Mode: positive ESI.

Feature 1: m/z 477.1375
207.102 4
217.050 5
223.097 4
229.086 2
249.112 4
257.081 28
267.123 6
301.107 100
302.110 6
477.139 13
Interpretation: Unassigned. Observed at 2.6 min.

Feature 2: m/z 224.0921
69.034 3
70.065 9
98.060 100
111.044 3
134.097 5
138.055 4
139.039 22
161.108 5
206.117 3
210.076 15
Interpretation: C11H14NO4+; most likely C11H13NO4 as [M+H]+. No structure assigned. (p = 0.96). Observed at 2.5 min.
Structure candidates for C11H13NO4 [M+H]+, most likely first: COC(=O)c1ccc(CN2CCCC2=O)o1 (in silico) 0.19; none of these 0.81
Peak formulas, by exact mass: 210.076: C10H12NO4+ (CH2 lost); 139.039: C7H7O3+ (C4H7NO lost); 138.055: C7H8NO2+ (C4H6O2 lost); 134.097: C9H12N+ (C2H2O4 lost); 98.060: C5H8NO+; 70.065: C4H8N+

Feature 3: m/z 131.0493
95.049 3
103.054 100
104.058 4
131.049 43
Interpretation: Ion formula C9H7O+; adduct and structure open. (p = 1.00). Observed at 2.6 min.
Structure candidates for C9H8O2 [M+H-H2O]+, most likely first: Cinnamic acid, O=C(O)C=Cc1ccccc1 0.30; none of these 0.70
Peak formulas, by exact mass: 131.049: C9H7O+ precursor; 103.054: C8H7+ (CO lost)

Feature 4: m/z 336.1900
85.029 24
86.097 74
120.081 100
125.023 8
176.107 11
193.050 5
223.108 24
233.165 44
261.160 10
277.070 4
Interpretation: C17H26N3O4+; most likely C17H25N3O4 as [M+H]+. No structure assigned. Likely class: Polypeptides. (p = 0.99). Observed at 2.6 min.
Structure candidates for C17H25N3O4 [M+H]+, most likely first: Ile-Phe-Gly, CCC(C)C(N)C(=O)NC(Cc1ccccc1)C(=O)NCC(=O)O 0.48; none of these 0.52
Peak formulas, by exact mass: 261.160: C15H21N2O2+ (C2H5NO2 lost); 233.165: C14H21N2O+; 223.108: C11H15N2O3+; 193.050: C10H9O4+; 176.107: C11H14NO+; 125.023: C6H5O3+; 120.081: C8H10N+; 86.097: C5H12N+; 85.029: C4H5O2+

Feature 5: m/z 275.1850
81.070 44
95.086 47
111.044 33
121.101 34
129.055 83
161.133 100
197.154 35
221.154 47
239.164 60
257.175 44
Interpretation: C14H27O5+; most likely C14H26O5 as [M+H]+. No structure assigned. (p = 0.96). Observed at 2.5 min.
Peak formulas, by exact mass: 257.175: C14H25O4+ (H2O lost); 239.164: C14H23O3+ (2 H2O lost); 221.154: C14H21O2+ (3 H2O lost); 197.154: C12H21O2+ (C2H6O3 lost); 161.133: C12H17+; 129.055: C6H9O3+; 121.101: C9H13+; 111.044: C6H7O2+; 95.086: C7H11+; 81.070: C6H9+

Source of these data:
Source: Homo sapiens
Instrument: Q Exactive
Clinical group: healthy
Material: urine
Extract: methanol
Method: C18 positive ESI, Q Exactive
Project: Amerindians UrbanizationGradient
Accession: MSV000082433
